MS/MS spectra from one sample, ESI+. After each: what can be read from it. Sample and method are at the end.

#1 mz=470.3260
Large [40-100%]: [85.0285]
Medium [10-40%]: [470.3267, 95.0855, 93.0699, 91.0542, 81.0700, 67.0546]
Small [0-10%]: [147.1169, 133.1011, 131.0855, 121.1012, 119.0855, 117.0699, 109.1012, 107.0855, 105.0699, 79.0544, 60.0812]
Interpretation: Ion formula C29H44NO4+; adduct and structure open. (p = 0.99). Retention 6.8 min.

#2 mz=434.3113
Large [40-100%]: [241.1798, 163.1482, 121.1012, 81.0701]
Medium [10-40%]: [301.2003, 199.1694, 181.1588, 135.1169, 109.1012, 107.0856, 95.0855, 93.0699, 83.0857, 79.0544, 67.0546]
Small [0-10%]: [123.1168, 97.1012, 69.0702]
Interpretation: Peaks explained: 241.1798 C14H25O3+, 181.1588 C12H21O+, 163.1482 C12H19+, 121.1012 C9H13+, 95.0855 C7H11+, 81.0701 C6H9+. Ion C22H44NO7+, likely [M+NH4]+ of C22H40O7; structure open. (p = 0.98). Retention 6.9 min.

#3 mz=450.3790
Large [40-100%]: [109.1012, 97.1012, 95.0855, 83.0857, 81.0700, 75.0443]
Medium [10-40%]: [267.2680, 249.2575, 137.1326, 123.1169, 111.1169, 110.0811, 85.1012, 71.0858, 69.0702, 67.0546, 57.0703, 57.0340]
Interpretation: Ion C24H52NO6+, likely [M+NH4]+ of C24H48O6; structure open. (p = 0.96). Retention 6.9 min.

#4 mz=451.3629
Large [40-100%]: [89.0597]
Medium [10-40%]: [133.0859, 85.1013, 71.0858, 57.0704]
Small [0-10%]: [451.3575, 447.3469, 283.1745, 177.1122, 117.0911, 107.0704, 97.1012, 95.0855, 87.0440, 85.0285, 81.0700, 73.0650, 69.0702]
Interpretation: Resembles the [M+H]+ spectrum of Laureth-5 (CCCCCCCCCCCCOCCOCCOCCOCCOCCO, m/z 407.3367); the precursor differs by +C2H4O. Likely C24H50O7, observed as [M+H]+. The link is tentative. Retention 7.0 min.

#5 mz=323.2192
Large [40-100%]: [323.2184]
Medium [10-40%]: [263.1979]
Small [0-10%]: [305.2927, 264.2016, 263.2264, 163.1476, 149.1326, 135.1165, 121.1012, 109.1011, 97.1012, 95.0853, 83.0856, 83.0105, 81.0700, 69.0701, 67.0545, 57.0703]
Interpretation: Ion C17H32NaO4+, likely [M+Na]+ of C17H32O4; structure open. (p = 0.93). Retention 7.2 min.

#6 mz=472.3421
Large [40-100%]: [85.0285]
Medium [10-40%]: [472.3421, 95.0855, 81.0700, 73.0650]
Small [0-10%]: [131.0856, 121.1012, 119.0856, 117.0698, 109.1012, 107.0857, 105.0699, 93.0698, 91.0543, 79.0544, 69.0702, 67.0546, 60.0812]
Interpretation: Level 3: CAR 22:6 | C29H45NO4 | [M+H]+. Retention 7.3 min.

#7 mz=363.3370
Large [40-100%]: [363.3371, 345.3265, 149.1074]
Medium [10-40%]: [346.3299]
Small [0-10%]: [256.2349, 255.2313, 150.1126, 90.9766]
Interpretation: Fragment formulas: 345.3265 C23H41N2+, 149.1074 C9H13N2+. Ion C23H43N2O+, likely [M+H]+ of C23H42N2O; structure open. (p = 0.95). Retention 7.4 min.

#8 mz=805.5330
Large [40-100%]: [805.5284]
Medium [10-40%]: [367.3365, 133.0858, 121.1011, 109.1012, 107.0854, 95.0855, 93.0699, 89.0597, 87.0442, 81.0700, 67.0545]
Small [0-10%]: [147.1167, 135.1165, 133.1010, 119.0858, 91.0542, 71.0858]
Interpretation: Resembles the [M+H]+ spectrum of Mogroside II-A (CC(CCC(OC1OC(CO)C(O)C(O)C1OC1OC(CO)C(O)C(O)C1O)C(C)(C)O)C1CCC2(C)C3CC=C4C(CCC(O)C4(C)C)C3(C)C(O)CC12C, m/z 801.4995); the precursor differs by +H4. So [M+H]+ of C42H76O14. Treat the relationship as a lead only. Retention 7.9 min.

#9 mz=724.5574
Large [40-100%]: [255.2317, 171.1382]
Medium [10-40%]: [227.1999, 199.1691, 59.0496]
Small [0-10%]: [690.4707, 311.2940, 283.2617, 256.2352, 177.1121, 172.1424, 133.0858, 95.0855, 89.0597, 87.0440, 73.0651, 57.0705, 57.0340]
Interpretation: Fragment formulas: 255.2317 C16H31O2+, 199.1691 C12H23O2+, 171.1382 C10H19O2+. Ion C38H78NO11+, likely [M+NH4]+ of C38H74O11; structure open. (p = 0.93). Retention 9.1 min.
Chance of each structure for C38H74O11 [M+NH4]+: 15% CCCCCCCCCCCCCC(=O)OCCOCCOCCOCCOCCOCCOCCOCCOC(=O)CCCCCCC (in silico) | 4% CCCCCCCCCCCCCC(=O)OCCOCCOCCOCCOCCOCCOCCOCCOC(=O)C(CC)CCCC (in silico) | 3% CCCCCCCCCCCC(=O)OCCOCCOCCOCCOCCOCCOCCOCCOC(=O)CCCCCCCCC | 78% not listed

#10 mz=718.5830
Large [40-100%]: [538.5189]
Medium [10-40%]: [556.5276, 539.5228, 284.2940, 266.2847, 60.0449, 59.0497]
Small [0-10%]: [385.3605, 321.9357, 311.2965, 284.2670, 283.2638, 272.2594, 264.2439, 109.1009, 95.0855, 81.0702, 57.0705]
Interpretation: Peaks explained: 556.5276 C34H70NO4+, 538.5189 C34H68NO3+, 284.2940 C18H38NO+, 266.2847 C18H36N+, 60.0449 C2H6NO+, 59.0497 C3H7O+. Ion C40H80NO9+, likely [M+H]+ of C40H79NO9; structure open. (p = 0.94). Retention 9.5 min.

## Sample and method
Organism or sample type: Homo sapiens
Instrument: Q Exactive
Study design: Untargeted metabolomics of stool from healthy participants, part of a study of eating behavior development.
Extract: ethanol-water (9:1)
Method: C18 RP-UHPLC, Q Exactive, positive mode
Material: stool
Clinical group: healthy
Study: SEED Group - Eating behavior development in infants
Tags: Metabolomics
